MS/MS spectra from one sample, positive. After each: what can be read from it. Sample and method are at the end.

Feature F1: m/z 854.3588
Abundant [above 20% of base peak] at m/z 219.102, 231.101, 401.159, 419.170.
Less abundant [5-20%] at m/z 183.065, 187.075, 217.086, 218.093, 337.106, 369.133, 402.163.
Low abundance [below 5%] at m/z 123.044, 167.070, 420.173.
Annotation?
No confident match or formula. It comes off at 151 s.

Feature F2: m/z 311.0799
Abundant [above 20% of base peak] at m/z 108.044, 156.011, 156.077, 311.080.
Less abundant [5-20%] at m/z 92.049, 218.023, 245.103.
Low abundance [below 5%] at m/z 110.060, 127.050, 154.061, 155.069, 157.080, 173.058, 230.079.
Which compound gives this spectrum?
Fragments: 156.077 C6H10N3O2+, 156.011 C6H6NO2S+, 108.044 C6H6NO+. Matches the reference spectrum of Sulfadimethoxine. Formula C12H14N4O4S, ion [M+H]+, structure COc1cc(NS(=O)(=O)c2ccc(N)cc2)nc(OC)n1. The spectrum does not separate it from Sulfadoxine (COc1ncnc(NS(=O)(=O)c2ccc(N)cc2)c1OC). Class: Benzenoids > Benzene and substituted derivatives. It comes off at 157 s.

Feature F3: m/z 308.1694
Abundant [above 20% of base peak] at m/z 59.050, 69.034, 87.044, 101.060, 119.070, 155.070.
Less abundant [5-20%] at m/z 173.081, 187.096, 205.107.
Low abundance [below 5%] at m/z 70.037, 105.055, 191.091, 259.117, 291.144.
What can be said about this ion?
C13H26NO7+; most likely C13H22O7 as [M+NH4]+. No structure assigned. Class: Carboxylic acids and derivatives. Confidence 1.00. It comes off at 160 s.
Possible structures for C13H22O7 [M+NH4]+ (probability): 46% COC(=O)CC(C)OC(=O)CC(C)OC(=O)CC(C)O | 54% not listed

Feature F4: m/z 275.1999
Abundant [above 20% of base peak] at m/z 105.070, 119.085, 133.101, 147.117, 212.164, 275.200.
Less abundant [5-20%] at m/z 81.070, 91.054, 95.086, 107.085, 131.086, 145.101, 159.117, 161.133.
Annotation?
Assigned ions: 147.117 C11H15+, 133.101 C10H13+, 119.085 C9H11+, 105.070 C8H9+. Composition C18H27O2+; not identified further. Class: Fatty Acyls. Confidence 1.00. It comes off at 166 s.

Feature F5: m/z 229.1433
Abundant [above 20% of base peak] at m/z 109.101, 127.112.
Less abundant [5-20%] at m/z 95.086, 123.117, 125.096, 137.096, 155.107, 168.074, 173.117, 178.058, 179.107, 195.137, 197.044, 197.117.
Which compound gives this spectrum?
C12H21O4+; most likely C12H20O4 as [M+H]+. No structure assigned. Confidence 0.95. It comes off at 169 s.

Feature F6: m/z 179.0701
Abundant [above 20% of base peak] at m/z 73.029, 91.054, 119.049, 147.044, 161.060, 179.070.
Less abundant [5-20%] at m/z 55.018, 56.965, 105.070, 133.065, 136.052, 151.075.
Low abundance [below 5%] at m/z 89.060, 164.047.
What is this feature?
The precursor loses H2O (water) to 161.060, CH4O (methanol) to 147.044. Diagnostic: 147.044 coumaroyl acylium. [M+H]+, C10H10O3, c1cc(C=CC=O)cc(OC)c1O, Coniferyl aldehyde [level 2] Stereochemistry is not determined. It comes off at 170 s.

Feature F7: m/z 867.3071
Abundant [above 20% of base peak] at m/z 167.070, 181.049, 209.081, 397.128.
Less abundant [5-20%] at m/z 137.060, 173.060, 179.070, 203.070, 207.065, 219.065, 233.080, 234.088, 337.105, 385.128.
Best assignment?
Unknown. It comes off at 170 s.

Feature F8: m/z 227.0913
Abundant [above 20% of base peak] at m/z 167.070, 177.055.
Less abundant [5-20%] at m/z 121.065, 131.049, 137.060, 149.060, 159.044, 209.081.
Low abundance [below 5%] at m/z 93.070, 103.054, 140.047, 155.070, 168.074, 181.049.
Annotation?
Fragments: 209.081 C11H13O4+, 177.055 C10H9O3+, 167.070 C9H11O3+, 149.060 C9H9O2+, 137.060 C8H9O2+, 121.065 C8H9O+. Composition C11H15O5+; not identified further. Confidence 1.00. It comes off at 172 s.

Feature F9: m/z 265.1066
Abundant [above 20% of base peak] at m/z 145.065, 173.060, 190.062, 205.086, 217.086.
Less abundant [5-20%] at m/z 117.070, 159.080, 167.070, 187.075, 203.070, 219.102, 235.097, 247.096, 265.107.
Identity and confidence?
Assigned ions: 205.086 C12H13O3+, 173.060 C11H9O2+. Composition C14H17O5+; not identified further. Confidence 1.00. It comes off at 173 s.

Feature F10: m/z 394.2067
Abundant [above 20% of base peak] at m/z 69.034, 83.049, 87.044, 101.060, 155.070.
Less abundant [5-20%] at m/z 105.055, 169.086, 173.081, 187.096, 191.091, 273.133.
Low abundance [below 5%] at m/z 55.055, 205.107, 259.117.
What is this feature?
Fragments: 87.044 C4H7O2+, 83.049 C5H7O+, 69.034 C4H5O+. C17H32NO9+; most likely C17H28O9 as [M+NH4]+. No structure assigned. Class: Carboxylic acids and derivatives. Confidence 0.99. It comes off at 173 s.

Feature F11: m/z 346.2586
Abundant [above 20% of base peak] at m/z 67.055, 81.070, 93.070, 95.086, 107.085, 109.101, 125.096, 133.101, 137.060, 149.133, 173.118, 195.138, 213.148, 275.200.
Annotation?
Fragments: 275.200 C18H27O2+, 173.118 C9H17O3+, 81.070 C6H9+. C18H36NO5+; most likely C18H32O5 as [M+NH4]+. No structure assigned. Class: Fatty Acyls. Confidence 0.98. It comes off at 176 s.

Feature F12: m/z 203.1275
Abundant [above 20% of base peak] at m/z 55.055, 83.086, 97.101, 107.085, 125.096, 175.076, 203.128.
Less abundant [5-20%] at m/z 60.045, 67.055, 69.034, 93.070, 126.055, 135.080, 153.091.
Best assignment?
Fragment formulas: 125.096 C8H13O+, 107.085 C8H11+, 97.101 C7H13+, 83.086 C6H11+. C10H19O4+; most likely C10H18O4 as [M+H]+. No structure assigned. Confidence 0.95. It comes off at 177 s.
Possible structures for C10H18O4 [M+H]+ (probability): 53% COC(=O)CCCCCCCC(=O)O | 9% Sebacic acid, O=C(O)CCCCCCCCC(=O)O | 38% not listed

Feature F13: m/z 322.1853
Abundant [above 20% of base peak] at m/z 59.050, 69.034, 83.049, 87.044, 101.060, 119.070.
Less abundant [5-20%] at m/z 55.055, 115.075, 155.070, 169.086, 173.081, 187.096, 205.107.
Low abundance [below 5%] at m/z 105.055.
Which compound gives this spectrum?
Peaks explained: 119.070 C5H11O3+, 101.060 C5H9O2+, 83.049 C5H7O+, 69.034 C4H5O+. C14H28NO7+; most likely C14H24O7 as [M+NH4]+. No structure assigned. Class: Carboxylic acids and derivatives. Confidence 1.00. It comes off at 177 s.
Possible structures for C14H24O7 [M+NH4]+ (probability): 14% COC(=O)CC(C)OC(=O)CC(C)OC(=O)CC(C)OC | 3% CCC(CC(=O)OC(C)CC(=O)OC)OC(=O)CC(C)O (in silico) | 83% not listed

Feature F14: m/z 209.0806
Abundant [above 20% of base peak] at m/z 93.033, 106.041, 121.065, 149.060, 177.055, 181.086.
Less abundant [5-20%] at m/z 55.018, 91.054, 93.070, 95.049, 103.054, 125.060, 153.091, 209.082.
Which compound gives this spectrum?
Main product ions: 177.055 C10H9O3+, 149.060 C9H9O2+, 121.065 C8H9O+, 93.033 C6H5O+. Composition C11H13O4+; not identified further. Confidence 1.00. It comes off at 179 s.

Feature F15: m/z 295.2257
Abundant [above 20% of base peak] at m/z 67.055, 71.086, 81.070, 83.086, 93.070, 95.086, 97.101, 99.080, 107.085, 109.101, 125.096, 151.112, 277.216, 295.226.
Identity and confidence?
Fragment formulas: 277.216 C18H29O2+, 99.080 C6H11O+, 71.086 C5H11+. Composition C18H31O3+; not identified further. Confidence 1.00. It comes off at 184 s.

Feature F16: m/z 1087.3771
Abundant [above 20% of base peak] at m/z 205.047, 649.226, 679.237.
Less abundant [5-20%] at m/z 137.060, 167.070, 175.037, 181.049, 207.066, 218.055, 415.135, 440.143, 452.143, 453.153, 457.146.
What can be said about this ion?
Unknown. It comes off at 185 s.

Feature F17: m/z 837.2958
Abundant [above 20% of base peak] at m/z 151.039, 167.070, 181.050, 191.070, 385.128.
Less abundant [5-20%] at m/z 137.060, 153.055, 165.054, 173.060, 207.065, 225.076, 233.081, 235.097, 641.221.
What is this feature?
No annotation. It comes off at 189 s.

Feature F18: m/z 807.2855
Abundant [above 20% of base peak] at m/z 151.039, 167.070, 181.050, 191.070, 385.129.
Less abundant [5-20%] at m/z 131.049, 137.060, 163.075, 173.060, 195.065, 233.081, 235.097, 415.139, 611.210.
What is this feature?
Not annotated. It comes off at 190 s.

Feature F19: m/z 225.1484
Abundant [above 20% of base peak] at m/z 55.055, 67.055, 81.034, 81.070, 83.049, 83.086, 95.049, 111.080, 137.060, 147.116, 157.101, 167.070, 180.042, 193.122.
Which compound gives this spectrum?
C13H21O3+; most likely C13H20O3 as [M+H]+. No structure assigned. Confidence 0.92. It comes off at 190 s.
Possible structures for C13H20O3 [M+H]+ (probability): 20% methyl 8-(furan-2-yl)octanoate, COC(=O)CCCCCCCc1ccco1 | 80% not listed

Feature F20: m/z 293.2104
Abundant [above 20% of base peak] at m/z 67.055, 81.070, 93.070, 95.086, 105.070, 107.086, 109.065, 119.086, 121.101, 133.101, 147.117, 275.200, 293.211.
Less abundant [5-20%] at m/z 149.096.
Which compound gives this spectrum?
Fragment formulas: 275.200 C18H27O2+, 133.101 C10H13+, 81.070 C6H9+. Composition C18H29O3+; not identified further. Class: Fatty Acyls. Confidence 1.00. It comes off at 190 s.

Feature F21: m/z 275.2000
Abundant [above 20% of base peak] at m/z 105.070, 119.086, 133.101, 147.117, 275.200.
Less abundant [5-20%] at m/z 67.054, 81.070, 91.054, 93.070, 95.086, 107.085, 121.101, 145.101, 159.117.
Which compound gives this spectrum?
Fragment formulas: 133.101 C10H13+, 119.086 C9H11+, 105.070 C8H9+. Composition C18H27O2+; not identified further. Class: Fatty Acyls. Confidence 1.00. Possibly an in-source product of F20. It comes off at 190 s.

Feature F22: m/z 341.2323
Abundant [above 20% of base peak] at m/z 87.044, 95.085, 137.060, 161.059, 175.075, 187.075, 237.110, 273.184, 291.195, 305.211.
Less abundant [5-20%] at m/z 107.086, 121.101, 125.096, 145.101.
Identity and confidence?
Main product ions: 305.211 C19H29O3+, 291.195 C18H27O3+, 273.184 C18H25O2+, 137.060 C8H9O2+. Tentative composition C19H33O5+. Confidence 0.84. It comes off at 191 s.

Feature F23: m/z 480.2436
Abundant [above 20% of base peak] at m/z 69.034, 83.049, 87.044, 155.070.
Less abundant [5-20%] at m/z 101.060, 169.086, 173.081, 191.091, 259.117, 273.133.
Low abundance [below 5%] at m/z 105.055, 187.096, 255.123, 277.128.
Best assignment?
Fragment formulas: 83.049 C5H7O+, 69.034 C4H5O+. C21H38NO11+; most likely C21H34O11 as [M+NH4]+. No structure assigned. Class: Carboxylic acids and derivatives. Confidence 1.00. It comes off at 191 s.

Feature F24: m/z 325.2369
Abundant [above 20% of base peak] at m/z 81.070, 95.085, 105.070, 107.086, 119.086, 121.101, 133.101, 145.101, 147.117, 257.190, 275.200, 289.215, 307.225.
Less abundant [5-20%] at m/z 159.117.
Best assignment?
Fragments: 289.215 C19H29O2+, 275.200 C18H27O2+, 133.101 C10H13+. Composition C19H33O4+; not identified further. Confidence 1.00. It comes off at 192 s.

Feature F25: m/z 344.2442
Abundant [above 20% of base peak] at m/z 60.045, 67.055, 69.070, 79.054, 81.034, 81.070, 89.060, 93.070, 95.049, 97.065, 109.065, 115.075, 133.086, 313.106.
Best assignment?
Peaks explained: 97.065 C6H9O+, 81.070 C6H9+, 69.070 C5H9+. Composition C18H34NO5+; not identified further. Confidence 1.00. It comes off at 193 s.

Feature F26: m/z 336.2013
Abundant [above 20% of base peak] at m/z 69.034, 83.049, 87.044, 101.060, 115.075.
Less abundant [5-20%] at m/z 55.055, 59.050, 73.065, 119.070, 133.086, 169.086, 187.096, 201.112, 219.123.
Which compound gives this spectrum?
Peaks explained: 115.075 C6H11O2+, 101.060 C5H9O2+, 87.044 C4H7O2+, 83.049 C5H7O+, 69.034 C4H5O+, 55.055 C4H7+. C15H30NO7+; most likely C15H26O7 as [M+NH4]+. No structure assigned. Confidence 1.00. It comes off at 193 s.

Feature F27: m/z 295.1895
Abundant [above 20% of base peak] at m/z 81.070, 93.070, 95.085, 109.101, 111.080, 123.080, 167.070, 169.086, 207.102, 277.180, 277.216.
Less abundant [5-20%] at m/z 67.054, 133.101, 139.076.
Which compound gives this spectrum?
Fragment formulas: 169.086 C9H13O3+, 167.070 C9H11O3+, 123.080 C8H11O+. C17H27O4+; most likely C17H26O4 as [M+H]+. No structure assigned. Confidence 0.84. It comes off at 194 s.

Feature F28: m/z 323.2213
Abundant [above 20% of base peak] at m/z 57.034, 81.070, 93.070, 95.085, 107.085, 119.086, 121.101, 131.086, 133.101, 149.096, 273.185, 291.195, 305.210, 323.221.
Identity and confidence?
Fragment formulas: 305.210 C19H29O3+, 291.195 C18H27O3+, 273.185 C18H25O2+, 81.070 C6H9+. Composition C19H31O4+; not identified further. Confidence 1.00. It comes off at 195 s.

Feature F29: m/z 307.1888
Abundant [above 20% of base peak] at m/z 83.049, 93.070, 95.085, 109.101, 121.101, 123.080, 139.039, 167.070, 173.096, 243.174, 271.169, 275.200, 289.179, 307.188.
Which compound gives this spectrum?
Assigned ions: 289.179 C18H25O3+, 167.070 C9H11O3+. Composition C18H27O4+; not identified further. Confidence 0.97. It comes off at 195 s.

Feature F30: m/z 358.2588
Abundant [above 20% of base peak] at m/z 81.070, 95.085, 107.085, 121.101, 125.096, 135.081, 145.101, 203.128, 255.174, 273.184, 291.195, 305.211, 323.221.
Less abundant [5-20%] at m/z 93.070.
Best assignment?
Fragment formulas: 323.221 C19H31O4+, 291.195 C18H27O3+, 273.184 C18H25O2+. C19H36NO5+; most likely C19H32O5 as [M+NH4]+. No structure assigned. Class: Fatty Acyls. Confidence 0.99. It comes off at 197 s.

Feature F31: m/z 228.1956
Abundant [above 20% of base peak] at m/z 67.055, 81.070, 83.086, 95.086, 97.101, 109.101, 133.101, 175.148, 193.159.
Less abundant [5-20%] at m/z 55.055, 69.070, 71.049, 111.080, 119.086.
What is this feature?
Peaks explained: 175.148 C13H19+, 109.101 C8H13+, 95.086 C7H11+, 81.070 C6H9+. Composition C13H26NO2+; not identified further. Confidence 1.00. It comes off at 197 s.

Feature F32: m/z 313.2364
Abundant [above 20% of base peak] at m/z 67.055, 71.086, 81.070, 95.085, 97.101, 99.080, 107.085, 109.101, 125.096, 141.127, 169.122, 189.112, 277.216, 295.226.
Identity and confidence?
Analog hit: FA 18:2;O3 | [M+H-H2O]+ | delta +2.0157 | +H2. Ion formula C18H33O4+. The formula is firmer than the structure. It comes off at 199 s.

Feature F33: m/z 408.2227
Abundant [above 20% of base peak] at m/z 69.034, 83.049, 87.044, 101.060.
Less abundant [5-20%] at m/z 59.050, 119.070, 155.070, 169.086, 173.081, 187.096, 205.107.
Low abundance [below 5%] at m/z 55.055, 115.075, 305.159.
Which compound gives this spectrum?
Peaks explained: 83.049 C5H7O+, 69.034 C4H5O+. C18H34NO9+; most likely C18H30O9 as [M+NH4]+. No structure assigned. Class: Carboxylic acids and derivatives. Confidence 0.98. It comes off at 200 s.

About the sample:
Source given for the study: environmental samples
Acquired on: Q Exactive
Preparation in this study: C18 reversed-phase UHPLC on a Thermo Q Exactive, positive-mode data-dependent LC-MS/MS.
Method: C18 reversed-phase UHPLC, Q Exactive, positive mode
Study: EMP 500 Metabolomics
